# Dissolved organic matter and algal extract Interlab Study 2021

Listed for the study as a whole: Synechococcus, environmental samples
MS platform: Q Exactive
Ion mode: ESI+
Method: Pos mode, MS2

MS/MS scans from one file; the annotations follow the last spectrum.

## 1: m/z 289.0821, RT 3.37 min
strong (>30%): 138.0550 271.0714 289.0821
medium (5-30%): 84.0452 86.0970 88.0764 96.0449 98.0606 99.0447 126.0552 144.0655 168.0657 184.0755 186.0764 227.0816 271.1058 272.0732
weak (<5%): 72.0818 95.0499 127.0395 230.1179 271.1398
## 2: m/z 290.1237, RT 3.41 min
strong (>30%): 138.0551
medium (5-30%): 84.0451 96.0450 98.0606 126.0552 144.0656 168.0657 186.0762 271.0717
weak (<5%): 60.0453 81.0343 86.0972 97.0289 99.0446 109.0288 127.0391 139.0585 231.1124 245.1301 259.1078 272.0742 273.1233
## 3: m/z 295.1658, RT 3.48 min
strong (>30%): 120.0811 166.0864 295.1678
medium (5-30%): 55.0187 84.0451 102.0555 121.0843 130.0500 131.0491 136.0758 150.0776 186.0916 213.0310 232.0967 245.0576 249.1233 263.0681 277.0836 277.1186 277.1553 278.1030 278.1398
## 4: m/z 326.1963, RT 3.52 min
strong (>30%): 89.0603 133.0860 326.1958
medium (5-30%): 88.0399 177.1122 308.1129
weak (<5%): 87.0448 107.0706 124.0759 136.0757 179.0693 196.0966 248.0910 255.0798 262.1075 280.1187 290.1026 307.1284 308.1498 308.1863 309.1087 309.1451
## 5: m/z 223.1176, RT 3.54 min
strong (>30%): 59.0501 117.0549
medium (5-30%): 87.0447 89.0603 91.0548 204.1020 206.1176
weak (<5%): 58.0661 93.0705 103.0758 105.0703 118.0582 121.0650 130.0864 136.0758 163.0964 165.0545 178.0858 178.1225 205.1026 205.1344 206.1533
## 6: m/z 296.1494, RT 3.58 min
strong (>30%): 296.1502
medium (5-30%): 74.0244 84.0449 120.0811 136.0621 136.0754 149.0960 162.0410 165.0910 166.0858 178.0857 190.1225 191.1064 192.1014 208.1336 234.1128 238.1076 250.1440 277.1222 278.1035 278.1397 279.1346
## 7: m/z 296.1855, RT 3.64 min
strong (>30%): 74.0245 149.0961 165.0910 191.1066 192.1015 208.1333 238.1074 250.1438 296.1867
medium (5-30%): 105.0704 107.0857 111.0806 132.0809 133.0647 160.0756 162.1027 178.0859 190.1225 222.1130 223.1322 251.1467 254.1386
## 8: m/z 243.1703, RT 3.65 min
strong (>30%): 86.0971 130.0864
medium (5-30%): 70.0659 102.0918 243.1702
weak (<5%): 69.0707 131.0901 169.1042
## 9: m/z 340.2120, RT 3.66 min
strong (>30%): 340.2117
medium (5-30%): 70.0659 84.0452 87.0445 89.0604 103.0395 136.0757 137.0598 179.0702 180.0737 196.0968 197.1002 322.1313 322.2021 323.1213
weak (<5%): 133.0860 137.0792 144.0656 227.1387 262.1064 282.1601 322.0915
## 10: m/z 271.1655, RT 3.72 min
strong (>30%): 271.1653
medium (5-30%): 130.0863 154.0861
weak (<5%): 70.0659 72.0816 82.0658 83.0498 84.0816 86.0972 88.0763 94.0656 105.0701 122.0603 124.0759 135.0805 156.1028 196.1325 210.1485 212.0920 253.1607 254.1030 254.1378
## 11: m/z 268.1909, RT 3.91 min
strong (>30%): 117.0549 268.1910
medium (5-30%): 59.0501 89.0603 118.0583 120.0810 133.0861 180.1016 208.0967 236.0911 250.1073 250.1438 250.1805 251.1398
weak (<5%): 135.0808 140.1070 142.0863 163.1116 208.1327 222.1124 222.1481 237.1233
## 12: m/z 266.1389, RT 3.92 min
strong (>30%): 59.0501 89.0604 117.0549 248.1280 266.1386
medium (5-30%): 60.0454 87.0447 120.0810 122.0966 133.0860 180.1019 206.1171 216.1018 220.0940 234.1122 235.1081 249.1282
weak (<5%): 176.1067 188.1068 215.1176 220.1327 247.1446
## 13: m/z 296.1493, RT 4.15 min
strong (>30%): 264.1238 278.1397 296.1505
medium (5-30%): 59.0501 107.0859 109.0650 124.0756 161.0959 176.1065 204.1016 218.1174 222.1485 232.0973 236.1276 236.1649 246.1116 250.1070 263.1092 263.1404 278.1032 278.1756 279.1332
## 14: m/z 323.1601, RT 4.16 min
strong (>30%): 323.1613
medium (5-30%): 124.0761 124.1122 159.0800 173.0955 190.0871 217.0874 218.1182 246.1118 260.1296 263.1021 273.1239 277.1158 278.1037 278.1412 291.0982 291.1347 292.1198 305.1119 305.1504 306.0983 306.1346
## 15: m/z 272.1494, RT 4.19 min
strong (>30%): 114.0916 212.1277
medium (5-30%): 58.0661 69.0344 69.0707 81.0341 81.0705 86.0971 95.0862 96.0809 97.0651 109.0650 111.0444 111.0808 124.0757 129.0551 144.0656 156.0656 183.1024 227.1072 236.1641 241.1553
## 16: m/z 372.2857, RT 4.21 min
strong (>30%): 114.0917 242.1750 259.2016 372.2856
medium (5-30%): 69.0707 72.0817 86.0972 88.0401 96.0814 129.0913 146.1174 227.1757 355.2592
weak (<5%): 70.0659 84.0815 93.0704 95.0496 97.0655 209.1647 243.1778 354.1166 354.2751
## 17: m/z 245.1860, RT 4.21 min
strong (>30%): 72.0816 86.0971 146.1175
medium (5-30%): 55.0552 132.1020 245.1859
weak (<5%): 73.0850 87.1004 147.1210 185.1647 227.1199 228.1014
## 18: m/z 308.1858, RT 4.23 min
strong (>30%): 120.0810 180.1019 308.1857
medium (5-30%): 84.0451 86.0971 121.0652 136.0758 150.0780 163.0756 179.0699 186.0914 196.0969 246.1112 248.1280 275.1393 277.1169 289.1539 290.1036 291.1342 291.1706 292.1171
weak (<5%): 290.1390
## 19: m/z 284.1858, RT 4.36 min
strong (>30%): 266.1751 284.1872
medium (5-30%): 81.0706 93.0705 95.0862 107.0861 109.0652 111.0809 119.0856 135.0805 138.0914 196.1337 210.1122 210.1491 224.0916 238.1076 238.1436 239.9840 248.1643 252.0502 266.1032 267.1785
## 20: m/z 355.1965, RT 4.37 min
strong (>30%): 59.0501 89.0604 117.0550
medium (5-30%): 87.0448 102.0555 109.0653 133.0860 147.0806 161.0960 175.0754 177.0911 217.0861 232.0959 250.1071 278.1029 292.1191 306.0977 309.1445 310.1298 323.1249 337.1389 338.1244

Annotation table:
1 (289.0821): Composition C14H13N2O5+; not identified further.
Fragment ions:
  289.0821 precursor
  271.0714 C14H11N2O4+ (loss of H2O)
  227.0816 C13H11N2O2+ (loss of CH2O3)
  184.0755 C12H10NO+
  168.0657 C8H10NO3+
  138.0550 C7H8NO2+
  126.0552 C6H8NO2+
  99.0447 C5H7O2+
  98.0606 C5H8NO+
  96.0449 C5H6NO+
  84.0452 C4H6NO+
2 (290.1237): Composition C12H20NO7+; not identified further. Class: Organooxygen compounds.
Fragment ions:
  186.0762 C8H12NO4+
  168.0657 C8H10NO3+
  144.0656 C6H10NO3+
  138.0551 C7H8NO2+
  126.0552 C6H8NO2+
  98.0606 C5H8NO+
  96.0450 C5H6NO+
  84.0451 C4H6NO+
3 (295.1658): Composition C15H23N2O4+; not identified further. Class: Carboxylic acids and derivatives. Confidence 0.96.
Fragment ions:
  295.1678 precursor
  278.1398 C15H20NO4+ (loss of NH3)
  277.1553 C15H21N2O3+ (loss of H2O)
  249.1233 C13H17N2O3+ (loss of C2H6O)
  232.0967 C13H14NO3+ (loss of C2H9NO)
  186.0916 C12H12NO+
  166.0864 C9H12NO2+
  136.0758 C8H10NO+
  131.0491 C9H7O+
  130.0500 C5H8NO3+
  120.0811 C8H10N+
  102.0555 C4H8NO2+
  84.0451 C4H6NO+
  55.0187 C3H3O+
4 (326.1963): Tentative composition C17H28NO5+. Confidence 0.82.
Fragment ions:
  326.1958 precursor
  136.0757 C8H10NO+
  88.0399 C3H6NO2+
5 (223.1176): Likely formula C9H18O6 ([M+H]+, ion C9H19O6+). Confidence 1.00.
Fragment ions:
  117.0549 C5H9O3+
  93.0705 C7H9+
  91.0548 C7H7+
  89.0603 C4H9O2+
  87.0447 C4H7O2+
  59.0501 C3H7O+
6 (296.1494): Likely formula C15H21NO5 ([M+H]+, ion C15H22NO5+). Class: Carboxylic acids and derivatives.
Fragment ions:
  296.1502 precursor
  278.1397 C15H20NO4+ (loss of H2O)
  250.1440 C14H20NO3+ (loss of CH2O2)
  238.1076 C12H16NO4+ (loss of C3H6O)
  234.1128 C13H16NO3+ (loss of C2H6O2)
  208.1336 C12H18NO2+ (loss of C3H4O3)
  191.1064 C12H15O2+
  190.1225 C12H16NO+
  165.0910 C10H13O2+
  162.0410 C5H8NO5+
  149.0960 C10H13O+
  136.0754 C8H10NO+
  120.0811 C8H10N+
  84.0449 C4H6NO+
  74.0244 C2H4NO2+
7 (296.1855): Composition C16H26NO4+; not identified further. Confidence 1.00.
Fragment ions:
  296.1867 precursor
  254.1386 C13H20NO4+ (loss of C3H6)
  250.1438 C14H20NO3+ (loss of C2H6O)
  238.1074 C12H16NO4+ (loss of C4H10)
  222.1130 C12H16NO3+ (loss of C4H10O)
  208.1333 C12H18NO2+ (loss of C4H8O2)
  192.1015 C11H14NO2+
  191.1066 C12H15O2+
  190.1225 C12H16NO+
  178.0859 C10H12NO2+
  165.0910 C10H13O2+
  160.0756 C10H10NO+
  149.0961 C10H13O+
  133.0647 C9H9O+
  132.0809 C9H10N+
  111.0806 C7H11O+
  107.0857 C8H11+
  105.0704 C8H9+
  74.0245 C2H4NO2+
8 (243.1703): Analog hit: H-Ile-Pro-OH | CCC(C)C(N)C(=O)N1CCCC1C(=O)O | [M+H]+ | delta +14.0157 | +CH2. 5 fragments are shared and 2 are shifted. That gives C12H22N2O3 ([M+H]+). Reads as one more CH2 (methylated form or homolog).
Fragment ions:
  243.1702 precursor
  130.0864 C6H12NO2+
  86.0971 C5H12N+
  70.0659 C4H8N+
  69.0707 C5H9+
9 (340.2120): Composition C18H30NO5+; not identified further. Confidence 0.91.
Fragment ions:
  340.2117 precursor
  322.2021 C18H28NO4+ (loss of H2O)
  196.0968 C10H14NO3+
  179.0702 C10H11O3+
  144.0656 C6H10NO3+
  137.0598 C8H9O2+
  136.0757 C8H10NO+
  103.0395 C4H7O3+
  87.0445 C4H7O2+
  84.0452 C4H6NO+
  70.0659 C4H8N+
10 (271.1655): Tentative composition C13H23N2O4+. Confidence 0.52.
Fragment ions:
  271.1653 precursor
  212.0920 C10H14NO4+ (loss of C3H9N)
  156.1028 C8H14NO2+
  154.0861 C8H12NO2+
  135.0805 C9H11O+
  130.0863 C6H12NO2+
  124.0759 C7H10NO+
  122.0603 C7H8NO+
  105.0701 C8H9+
  94.0656 C6H8N+
  88.0763 C4H10NO+
  86.0972 C5H12N+
  84.0816 C5H10N+
  83.0498 C5H7O+
  82.0658 C5H8N+
  72.0816 C4H10N+
  70.0659 C4H8N+
11 (268.1909): Composition C15H26NO3+; not identified further.
Fragment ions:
  268.1910 precursor
  250.1805 C15H24NO2+ (loss of H2O)
  180.1016 C10H14NO2+ (loss of C5H12O)
  163.1116 C11H15O+
  142.0863 C7H12NO2+
  140.1070 C8H14NO+
  135.0808 C9H11O+
  120.0810 C8H10N+
  117.0549 C5H9O3+
  59.0501 C3H7O+
12 (266.1389): Composition C14H20NO4+; not identified further.
Fragment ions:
  266.1386 precursor
  248.1280 C14H18NO3+ (loss of H2O)
  234.1122 C13H16NO3+ (loss of CH4O)
  216.1018 C13H14NO2+ (loss of CH6O2)
  188.1068 C12H14NO+ (loss of C2H6O3)
  180.1019 C10H14NO2+ (loss of C4H6O2)
  176.1067 C11H14NO+ (loss of C3H6O3)
  122.0966 C8H12N+
  120.0810 C8H10N+
  117.0549 C5H9O3+
  87.0447 C4H7O2+
  60.0454 C2H6NO+
  59.0501 C3H7O+
13 (296.1493): Likely formula C15H21NO5 ([M+H]+, ion C15H22NO5+).
Fragment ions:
  296.1505 precursor
  278.1397 C15H20NO4+ (loss of H2O)
  264.1238 C14H18NO4+ (loss of CH4O)
  232.0973 C13H14NO3+ (loss of C2H8O2)
  218.1174 C13H16NO2+ (loss of C2H6O3)
  204.1016 C12H14NO2+ (loss of C3H8O3)
  161.0959 C11H13O+
  124.0756 C7H10NO+
  109.0650 C7H9O+
  107.0859 C8H11+
  59.0501 C3H7O+
14 (323.1601): Composition C16H23N2O5+; not identified further. Confidence 1.00.
Fragment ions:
  323.1613 precursor
  306.1346 C16H20NO5+ (loss of NH3)
  305.1504 C16H21N2O4+ (loss of H2O)
  292.1198 C15H18NO5+ (loss of CH5N)
  291.1347 C15H19N2O4+ (loss of CH4O)
  278.1037 C14H16NO5+ (loss of C2H7N)
  273.1239 C15H17N2O3+ (loss of CH6O2)
  260.1296 C15H18NO3+ (loss of CH5NO2)
  218.1182 C13H16NO2+
  217.0874 C13H13O3+
  190.0871 C11H12NO2+
  159.0800 C11H11O+
  124.1122 C8H14N+
  124.0761 C7H10NO+
15 (272.1494): Composition C13H22NO5+; not identified further. Confidence 0.97.
Fragment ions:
  183.1024 C10H15O3+ (loss of C3H7NO2)
  156.0656 C7H10NO3+
  144.0656 C6H10NO3+
  129.0551 C6H9O3+
  124.0757 C7H10NO+
  114.0916 C6H12NO+
  111.0808 C7H11O+
  111.0444 C6H7O2+
  109.0650 C7H9O+
  97.0651 C6H9O+
  96.0809 C6H10N+
  95.0862 C7H11+
  86.0971 C5H12N+
  81.0705 C6H9+
  81.0341 C5H5O+
  69.0707 C5H9+
  69.0344 C4H5O+
  58.0661 C3H8N+
16 (372.2857): Likely formula C19H37N3O4 ([M+H]+, ion C19H38N3O4+). Confidence 0.97.
Fragment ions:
  372.2856 precursor
  355.2592 C19H35N2O4+ (loss of NH3)
  354.2751 C19H36N3O3+ (loss of H2O)
  259.2016 C13H27N2O3+
  242.1750 C13H24NO3+
  227.1757 C12H23N2O2+
  209.1647 C12H21N2O+
  146.1174 C7H16NO2+
  129.0913 C7H13O2+
  114.0917 C6H12NO+
  97.0655 C6H9O+
  96.0814 C6H10N+
  95.0496 C6H7O+
  93.0704 C7H9+
  88.0401 C3H6NO2+
  86.0972 C5H12N+
  84.0815 C5H10N+
  72.0817 C4H10N+
  70.0659 C4H8N+
  69.0707 C5H9+
17 (245.1860): Likely formula C12H24N2O3 ([M+H]+, ion C12H25N2O3+). Class: Carboxylic acids and derivatives.
Fragment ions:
  245.1859 precursor
  185.1647 C10H21N2O+ (loss of C2H4O2)
  146.1175 C7H16NO2+ (loss of C5H9NO)
  132.1020 C6H14NO2+
  86.0971 C5H12N+
  72.0816 C4H10N+
  55.0552 C4H7+
18 (308.1858): Likely formula C17H25NO4 ([M+H]+, ion C17H26NO4+). Confidence 0.93.
Fragment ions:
  308.1857 precursor
  248.1280 C14H18NO3+ (loss of C3H8O)
  196.0969 C10H14NO3+
  180.1019 C10H14NO2+
  179.0699 C10H11O3+
  163.0756 C10H11O2+
  136.0758 C8H10NO+
  121.0652 C8H9O+
  120.0810 C8H10N+
  86.0971 C5H12N+
  84.0451 C4H6NO+
19 (284.1858): Composition C15H26NO4+; not identified further.
Fragment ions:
  284.1872 precursor
  266.1751 C15H24NO3+ (loss of H2O)
  248.1643 C15H22NO2+ (loss of 2 H2O)
  238.1436 C13H20NO3+ (loss of C2H6O)
  210.1491 C12H20NO2+ (loss of C3H6O2)
  210.1122 C11H16NO3+ (loss of C4H10O)
  196.1337 C11H18NO2+ (loss of C4H8O2)
  138.0914 C8H12NO+
  135.0805 C9H11O+
  119.0856 C9H11+
  111.0809 C7H11O+
  109.0652 C7H9O+
  107.0861 C8H11+
  95.0862 C7H11+
  93.0705 C7H9+
  81.0706 C6H9+
20 (355.1965): Composition C15H31O9+; not identified further. Another ion of the same compound would help confirm this. Confidence 0.94.
Fragment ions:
  177.0911 C11H13O2+
  175.0754 C11H11O2+
  161.0960 C11H13O+
  147.0806 C10H11O+
  117.0550 C5H9O3+
  109.0653 C7H9O+
  89.0604 C4H9O2+
  87.0448 C4H7O2+
  59.0501 C3H7O+
